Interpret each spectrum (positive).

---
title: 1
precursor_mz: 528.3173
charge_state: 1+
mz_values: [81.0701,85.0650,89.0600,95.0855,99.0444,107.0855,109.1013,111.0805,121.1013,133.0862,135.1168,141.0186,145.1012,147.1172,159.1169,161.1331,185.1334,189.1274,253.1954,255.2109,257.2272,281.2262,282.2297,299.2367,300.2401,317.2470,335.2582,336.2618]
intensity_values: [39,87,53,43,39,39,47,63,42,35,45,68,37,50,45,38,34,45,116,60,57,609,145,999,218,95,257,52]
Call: C27H46NO9+; most likely C27H42O9 as [M+NH4]+. No structure assigned. Likely class: Steroids and steroid derivatives. Retention 2.9 min.
Fragment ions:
- 85.0650 C5H9O+
- 89.0600 C4H9O2+
- 95.0855 C7H11+
- 109.1013 C8H13+
- 111.0805 C7H11O+
- 121.1013 C9H13+
- 135.1168 C10H15+
- 141.0186 C6H5O4+
- 147.1172 C11H15+
- 159.1169 C12H15+
- 189.1274 C13H17O+
- 253.1954 C19H25+
- 255.2109 C19H27+
- 257.2272 C19H29+
- 281.2262 C21H29+
- 299.2367 C21H31O+
- 317.2470 C21H33O2+
- 335.2582 C21H35O3+

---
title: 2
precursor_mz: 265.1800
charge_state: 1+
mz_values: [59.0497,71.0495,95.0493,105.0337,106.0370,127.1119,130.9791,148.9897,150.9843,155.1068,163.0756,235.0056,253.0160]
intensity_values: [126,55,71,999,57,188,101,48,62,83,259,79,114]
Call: Ion formula C16H25O3+; adduct and structure open. Retention 2.9 min.
Fragment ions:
- 59.0497 C3H7O+
- 71.0495 C4H7O+
- 95.0493 C6H7O+
- 105.0337 C7H5O+
- 127.1119 C8H15O+
- 155.1068 C9H15O2+
- 163.0756 C10H11O2+

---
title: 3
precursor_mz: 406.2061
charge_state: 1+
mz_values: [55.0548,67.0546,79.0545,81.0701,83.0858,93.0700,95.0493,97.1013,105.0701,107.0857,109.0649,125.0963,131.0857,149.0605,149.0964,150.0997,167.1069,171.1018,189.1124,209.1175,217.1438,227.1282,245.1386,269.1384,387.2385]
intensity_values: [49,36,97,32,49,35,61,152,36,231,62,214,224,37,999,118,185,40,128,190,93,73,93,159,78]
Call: C18H32NO9+; most likely C18H28O9 as [M+NH4]+. No structure assigned. Retention 3.0 min.
Fragment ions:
- 55.0548 C4H7+
- 79.0545 C6H7+
- 83.0858 C6H11+
- 95.0493 C6H7O+
- 97.1013 C7H13+
- 107.0857 C8H11+
- 109.0649 C7H9O+
- 125.0963 C8H13O+
- 131.0857 C10H11+
- 149.0964 C10H13O+
- 167.1069 C10H15O2+
- 171.1018 C9H15O3+
- 189.1124 C9H17O4+
- 209.1175 C12H17O3+
- 217.1438 C11H21O4+
- 227.1282 C12H19O4+
- 245.1386 C12H21O5+
- 269.1384 C14H21O5+
Candidates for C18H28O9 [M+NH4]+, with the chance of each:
- 11% CC(=O)OCC(OC(C)=O)C1(C)CCC(C(C)(COC(C)=O)OC(C)=O)O1
- 89% not listed

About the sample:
Sample origin: Homo sapiens
Acquired on: Q Exactive
Material: feces
Method: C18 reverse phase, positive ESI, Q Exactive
Time: day 6
Extract: ethanol-water (9:1)
Keywords: SEED, untargeted metabolomics, fecal
Accession: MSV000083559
